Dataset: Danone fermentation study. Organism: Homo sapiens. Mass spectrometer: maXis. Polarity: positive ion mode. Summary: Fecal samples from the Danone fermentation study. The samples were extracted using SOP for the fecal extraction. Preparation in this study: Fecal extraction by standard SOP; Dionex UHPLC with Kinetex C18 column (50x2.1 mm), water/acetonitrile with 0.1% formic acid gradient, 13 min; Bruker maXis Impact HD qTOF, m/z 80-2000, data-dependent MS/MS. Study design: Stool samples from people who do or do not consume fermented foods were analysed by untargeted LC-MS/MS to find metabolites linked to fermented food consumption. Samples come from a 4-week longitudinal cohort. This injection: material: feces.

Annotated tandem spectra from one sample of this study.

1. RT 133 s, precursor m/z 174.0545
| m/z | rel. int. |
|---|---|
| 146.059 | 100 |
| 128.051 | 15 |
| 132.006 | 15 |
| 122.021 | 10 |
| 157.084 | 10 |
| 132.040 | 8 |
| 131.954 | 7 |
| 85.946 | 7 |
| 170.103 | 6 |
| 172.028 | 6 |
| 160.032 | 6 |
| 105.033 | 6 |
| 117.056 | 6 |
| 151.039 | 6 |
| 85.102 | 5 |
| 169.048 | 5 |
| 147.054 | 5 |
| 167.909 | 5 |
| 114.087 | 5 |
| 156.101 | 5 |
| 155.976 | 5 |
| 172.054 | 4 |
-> Likely formula C10H7NO2 ([M+H]+, ion C10H8NO2+).
Fragment ions: m/z 105.033 C7H5O+ loss of C3H3NO; m/z 146.059 C9H8NO+ loss of CO

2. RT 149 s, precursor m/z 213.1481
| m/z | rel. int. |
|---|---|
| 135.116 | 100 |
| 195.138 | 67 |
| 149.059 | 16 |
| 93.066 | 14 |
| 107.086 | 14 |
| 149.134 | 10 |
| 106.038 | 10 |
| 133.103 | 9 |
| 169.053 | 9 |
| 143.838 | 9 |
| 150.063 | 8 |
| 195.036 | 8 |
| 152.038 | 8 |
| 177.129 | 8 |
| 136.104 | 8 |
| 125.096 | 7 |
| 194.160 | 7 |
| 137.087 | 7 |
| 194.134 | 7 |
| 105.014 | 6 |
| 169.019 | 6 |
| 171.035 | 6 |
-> Likely formula C12H20O3 ([M+H]+, ion C12H21O3+).
Fragment ions: m/z 107.086 C8H11+ loss of C4H10O3; m/z 125.096 C8H13O+ loss of C4H8O2; m/z 135.116 C10H15+ loss of C2H6O3; m/z 195.138 C12H19O2+ loss of H2O
Chance of each structure for C12H20O3 [M+H]+: Dihydrojasmonic Acid, CCCCCC1C(=O)CCC1CC(=O)O: 10%; cucurbic acid, CCC=CCC1C(O)CCC1CC(=O)O: 4%; not listed: 86%

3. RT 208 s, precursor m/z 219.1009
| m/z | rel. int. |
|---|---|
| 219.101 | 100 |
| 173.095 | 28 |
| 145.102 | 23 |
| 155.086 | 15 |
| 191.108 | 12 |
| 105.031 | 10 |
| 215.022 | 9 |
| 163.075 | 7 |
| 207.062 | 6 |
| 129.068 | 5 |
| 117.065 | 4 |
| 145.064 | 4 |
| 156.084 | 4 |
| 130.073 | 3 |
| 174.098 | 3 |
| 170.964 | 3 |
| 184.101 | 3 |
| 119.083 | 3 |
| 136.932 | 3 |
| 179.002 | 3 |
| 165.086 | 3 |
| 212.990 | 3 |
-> The ion is C13H15O3+.
Fragment ions: m/z 145.064 C10H9O+ loss of C3H6O2; m/z 145.102 C11H13+ loss of C2H2O3; m/z 155.086 C12H11+ loss of CH2O2 + H2O; m/z 163.075 C10H11O2+ loss of C3H4O; m/z 173.095 C12H13O+ loss of CH2O2; m/z 219.101 C13H15O3+ precursor
Chance of each structure for C13H16O4 [M+H-H2O]+: Ibuprofen carboxy acid, CC(Cc1ccc(C(C)C(=O)O)cc1)C(=O)O: 12%; not listed: 88%

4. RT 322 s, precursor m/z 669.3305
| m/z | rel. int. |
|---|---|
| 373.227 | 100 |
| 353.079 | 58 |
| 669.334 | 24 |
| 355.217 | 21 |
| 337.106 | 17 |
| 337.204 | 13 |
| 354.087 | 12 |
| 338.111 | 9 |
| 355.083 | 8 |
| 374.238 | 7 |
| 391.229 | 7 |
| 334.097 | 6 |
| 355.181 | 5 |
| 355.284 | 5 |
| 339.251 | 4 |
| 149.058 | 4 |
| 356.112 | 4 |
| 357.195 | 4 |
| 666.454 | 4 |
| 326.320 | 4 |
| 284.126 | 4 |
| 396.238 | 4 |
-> Ion C36H42FN8O4+; neutral C36H41FN8O4, RDBE 20; structure open.

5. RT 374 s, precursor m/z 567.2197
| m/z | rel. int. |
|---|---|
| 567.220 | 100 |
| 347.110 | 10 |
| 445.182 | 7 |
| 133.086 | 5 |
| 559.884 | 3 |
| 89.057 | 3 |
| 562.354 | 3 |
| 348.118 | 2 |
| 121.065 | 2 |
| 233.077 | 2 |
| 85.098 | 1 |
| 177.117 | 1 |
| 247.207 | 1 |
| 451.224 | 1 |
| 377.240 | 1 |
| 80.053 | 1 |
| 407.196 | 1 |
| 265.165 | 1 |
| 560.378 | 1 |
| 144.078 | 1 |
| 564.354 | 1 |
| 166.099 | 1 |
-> The ion is C29H36NaO10+.
Fragment ions: m/z 121.065 C8H9O+; m/z 133.086 C6H13O3+; m/z 265.165 C12H25O6+; m/z 348.118 C16H21NaO7+•; m/z 445.182 C22H30NaO8+ loss of C7H6O2; m/z 567.220 C29H36NaO10+ precursor

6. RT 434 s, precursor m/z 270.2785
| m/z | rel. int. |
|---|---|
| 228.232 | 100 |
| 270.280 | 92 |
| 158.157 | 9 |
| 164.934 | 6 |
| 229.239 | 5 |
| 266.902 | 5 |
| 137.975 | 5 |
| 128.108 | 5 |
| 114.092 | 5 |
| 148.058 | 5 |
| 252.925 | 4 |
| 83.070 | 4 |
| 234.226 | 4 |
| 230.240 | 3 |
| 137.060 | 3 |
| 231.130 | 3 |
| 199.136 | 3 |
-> Likely formula C17H35NO ([M+H]+, ion C17H36NO+).
Fragment ions: m/z 114.092 C6H12NO+ loss of C11H24; m/z 228.232 C14H30NO+ loss of C3H6; m/z 270.280 C17H36NO+ precursor
Chance of each structure for C17H35NO [M+H]+: N-propyltetradecanamide, CCCCCCCCCCCCCC(=O)NCCC: 11%; N-(propan-2-yl)tetradecanamide, CCCCCCCCCCCCCC(=O)NC(C)C: 4%; not listed: 85%
